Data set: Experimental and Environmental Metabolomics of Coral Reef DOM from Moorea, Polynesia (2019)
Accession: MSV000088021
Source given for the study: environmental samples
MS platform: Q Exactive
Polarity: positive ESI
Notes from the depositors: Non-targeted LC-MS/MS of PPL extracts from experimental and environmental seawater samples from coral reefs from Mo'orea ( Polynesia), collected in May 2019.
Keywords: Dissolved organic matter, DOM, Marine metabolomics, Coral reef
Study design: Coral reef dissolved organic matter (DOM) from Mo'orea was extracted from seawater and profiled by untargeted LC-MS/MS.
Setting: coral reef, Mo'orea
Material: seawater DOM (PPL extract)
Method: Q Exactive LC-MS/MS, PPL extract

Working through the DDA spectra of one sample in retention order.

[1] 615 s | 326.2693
172.1333 <100> [C9H18NO2+] 154.1227 <94> [C9H16NO+] 109.1013 <16> [C8H13+] 186.2219 <13> [C12H28N+] 131.0855 <13> [C10H11+] 95.0855 <7> [C7H11+] 137.0964 <5> [C9H13O+] 161.0960 <4> [C11H13O+] 81.0701 <4> [C6H9+]
-> Ion C19H36NO3+, likely [M+H]+ of C19H35NO3; structure open. Likely class: Carboxylic acids and derivatives. Confidence 0.74.
Chance of each structure for C19H35NO3 [M+H]+: 2-[1-[(decanoylamino)methyl]cyclohexyl]acetic acid, CCCCCCCCCC(=O)NCC1(CC(=O)O)CCCCC1, p=0.37; something else, p=0.63

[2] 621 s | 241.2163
241.2165 <100> [C15H29O2+ precursor] 81.0701 <24> [C6H9+] 109.1013 <23> [C8H13+] 95.0856 <23> [C7H11+] 123.1169 <15> [C9H15+] 135.1170 <12> 83.0857 <11> [C6H11+] 121.1013 <10> [C9H13+] 107.0856 <9> [C8H11+] 149.1328 <9> 93.0700 <8> [C7H9+] 97.1014 <7> [C7H13+] 205.1953 <5> [C15H25+] 163.1481 <4> [C12H19+]
-> Ion C15H29O2+, likely [M+H]+ of C15H28O2; structure open. Confidence 0.88.

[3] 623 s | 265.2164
265.2167 <100> [C17H29O2+ precursor] 95.0856 <40> [C7H11+] 121.1012 <36> [C9H13+] 109.1012 <34> [C8H13+] 81.0701 <34> [C6H9+] 107.0857 <33> [C8H11+] 247.2058 <33> [C17H27O+] 93.0700 <29> [C7H9+] 97.0650 <28> [C6H9O+] 229.1954 <28> [C17H25+] 147.1169 <24> [C11H15+] 135.1170 <23> [C10H15+] 133.1015 <23> [C10H13+] 125.0961 <23> [C8H13O+]
-> The ion is C17H29O2+. Confidence 1.00.

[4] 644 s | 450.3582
154.1228 <100> [C9H16NO+] 172.1334 <60> [C9H18NO2+] 199.1329 <14> [C11H19O3+] 109.1013 <13> [C8H13+] 95.0857 <5> [C7H11+] 432.3484 <5> [C27H46NO3+] 93.0700 <4> [C7H9+] 81.0701 <4> [C6H9+]
-> The ion is C27H48NO4+. Confidence 0.98.

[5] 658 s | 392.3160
112.0758 <100> [C6H10NO+] 130.0864 <84> [C6H12NO2+] 315.1960 <10> 114.0916 <10> 84.0810 <7> 213.1488 <7> 149.0237 <6> 95.0858 <4> [C7H11+]
-> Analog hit: FA 18:2 amide of gamma-aminobutyric acid | [M+H]+ | delta +26.0157 | +C2H2. So [M+H]+ of C24H41NO3. The scaffold is a hypothesis.

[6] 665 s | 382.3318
172.1334 <100> [C9H18NO2+] 154.1229 <82> [C9H16NO+] 109.1014 <13> [C8H13+] 228.1963 <9> [C13H26NO2+] 95.0857 <4> [C7H11+]
-> Ion C23H44NO3+, likely [M+H]+ of C23H43NO3; structure open. Likely class: Carboxylic acids and derivatives. Confidence 0.93.

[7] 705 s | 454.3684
129.0700 <100> [C10H9+] 190.1229 <33> [C12H16NO+] 155.0856 <14> [C12H11+] 172.1121 <12> [C12H14N+] 282.2797 <10> [C18H36NO+] 147.0804 <9> [C10H11O+] 131.0858 <6> [C10H11+] 173.0960 <6> [C12H13O+] 83.0858 <4> [C6H11+] 95.0854 <4> [C7H11+] 97.1013 <4> [C7H13+]
-> Best ion formula, uncertain: C30H48NO2+. Confidence 0.75.

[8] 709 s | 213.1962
196.1698 <100> [C12H22NO+] 88.0757 <10> [C4H10NO+] 213.1961 <9> [C12H25N2O+ precursor] 172.0747 <7> 145.0429 <6> 95.0856 <6> [C7H11+] 131.0485 <5> 81.0700 <5> [C6H9+] 195.1324 <4>
-> The ion is C12H25N2O+. Confidence 0.99.

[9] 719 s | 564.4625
112.0758 <100> [C6H10NO+] 300.2173 <36> [C16H30NO4+] 282.2068 <22> [C16H28NO3+] 163.0755 <11> [C10H11O2+] 105.0336 <5> [C7H5O+]
-> The ion is C34H62NO5+. Confidence 0.90.

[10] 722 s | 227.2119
210.1854 <100> [C13H24NO+] 100.1122 <60> [C6H14N+] 209.1652 <21> 90.9768 <20> 227.2107 <8> [C13H27N2O+ precursor] 95.0856 <4> [C7H11+]
-> The ion is C13H27N2O+. Confidence 0.99.

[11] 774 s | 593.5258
130.0864 <100> [C6H12NO2+] 112.0758 <75> [C6H10NO+] 310.3108 <48> [C20H40NO+] 309.3268 <14> [C20H41N2+] 327.3371 <8> [C20H43N2O+] 312.2549 <6> 394.3312 <4> [C24H44NO3+]
-> Precursor ion composition C36H69N2O4+; no structure assigned.
